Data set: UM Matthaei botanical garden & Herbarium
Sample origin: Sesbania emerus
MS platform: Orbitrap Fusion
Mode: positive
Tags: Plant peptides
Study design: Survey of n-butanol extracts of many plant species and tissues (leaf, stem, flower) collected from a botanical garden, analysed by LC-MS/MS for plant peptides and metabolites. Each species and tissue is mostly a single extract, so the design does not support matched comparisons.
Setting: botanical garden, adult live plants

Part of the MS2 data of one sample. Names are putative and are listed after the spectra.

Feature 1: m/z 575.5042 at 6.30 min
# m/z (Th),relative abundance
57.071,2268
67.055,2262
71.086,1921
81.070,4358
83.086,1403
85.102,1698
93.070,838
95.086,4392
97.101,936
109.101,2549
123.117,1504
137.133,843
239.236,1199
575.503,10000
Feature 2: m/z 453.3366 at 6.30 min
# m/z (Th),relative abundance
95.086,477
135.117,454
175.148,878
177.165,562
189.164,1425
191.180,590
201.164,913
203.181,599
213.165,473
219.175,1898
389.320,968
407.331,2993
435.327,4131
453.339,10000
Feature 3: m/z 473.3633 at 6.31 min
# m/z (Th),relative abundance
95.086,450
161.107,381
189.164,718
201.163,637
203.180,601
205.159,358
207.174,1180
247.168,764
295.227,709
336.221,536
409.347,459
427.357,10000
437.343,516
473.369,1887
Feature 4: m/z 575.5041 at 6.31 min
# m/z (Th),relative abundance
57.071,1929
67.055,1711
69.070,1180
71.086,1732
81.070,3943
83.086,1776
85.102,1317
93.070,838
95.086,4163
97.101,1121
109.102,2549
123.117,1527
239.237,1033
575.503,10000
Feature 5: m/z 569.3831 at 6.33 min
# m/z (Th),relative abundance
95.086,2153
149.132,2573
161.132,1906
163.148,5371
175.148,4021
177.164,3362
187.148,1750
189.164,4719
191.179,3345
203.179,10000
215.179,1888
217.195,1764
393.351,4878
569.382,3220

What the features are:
1 (575.5042): C37H67O4+; most likely C37H68O5 as [M+H-H2O]+. No structure assigned. Likely class: Glycerolipids. (p = 0.95).
Fragment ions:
57.071 C4H9+
67.055 C5H7+
71.086 C5H11+
81.070 C6H9+
83.086 C6H11+
85.102 C6H13+
93.070 C7H9+
95.086 C7H11+
97.101 C7H13+
109.101 C8H13+
123.117 C9H15+
137.133 C10H17+
239.236 C16H31O+
575.503 C37H67O4+ (precursor)
2 (453.3366): Composition C30H45O3+; not identified further. Likely class: Prenol lipids. Possibly formed in the source.
Fragment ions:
95.086 C7H11+
135.117 C10H15+
175.148 C13H19+
177.165 C13H21+
189.164 C14H21+
191.180 C14H23+
201.164 C15H21+
219.175 C15H23O+
389.320 C29H41+
407.331 C29H43O+
435.327 C30H43O2+
453.339 C30H45O3+ (precursor)
3 (473.3633): C30H48O4, [M+H]+: Hederagenin or an isomer (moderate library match). CC1(C)CCC2(C(=O)O)CCC3(C)C(=CCC4C5(C)CCC(O)C(C)(CO)C5CCC43C)C2C1. Compound class: Prenol lipids.
Fragment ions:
95.086 C7H11+
189.164 C14H21+
201.163 C15H21+
203.180 C15H23+
205.159 C14H21O+
207.174 C14H23O+
247.168 C16H23O2+
409.347 C29H45O+
427.357 C29H47O2+
437.343 C30H45O2+
4 (575.5041): C37H67O4+; most likely C37H68O5 as [M+H-H2O]+. No structure assigned. Likely class: Glycerolipids. (p = 0.95).
Fragment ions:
57.071 C4H9+
67.055 C5H7+
69.070 C5H9+
71.086 C5H11+
81.070 C6H9+
83.086 C6H11+
85.102 C6H13+
93.070 C7H9+
95.086 C7H11+
97.101 C7H13+
109.102 C8H13+
123.117 C9H15+
239.237 C16H31O+
575.503 C37H67O4+ (precursor)
5 (569.3831): Composition C35H53O6+; not identified further. (p = 0.95).
Fragment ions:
95.086 C7H11+
149.132 C11H17+
161.132 C12H17+
163.148 C12H19+
175.148 C13H19+
177.164 C13H21+
187.148 C14H19+
189.164 C14H21+
191.179 C14H23+
203.179 C15H23+
215.179 C16H23+
217.195 C16H25+
393.351 C29H45+
569.382 C35H53O6+ (precursor)
Candidates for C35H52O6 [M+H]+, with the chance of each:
Cc1oc(=O)oc1COC(=O)C12CCC(C)C(C)C1C1=CCC3C4(C)CCC(O)C(C)(C)C4CCC3(C)C1(C)CC2: 0.13
C=C(C)C1CCC2(C(=O)OCc3oc(=O)oc3C)CCC3(C)C(CCC4C5(C)CCC(O)C(C)(C)C5CCC43C)C12: 0.04
other: 0.83
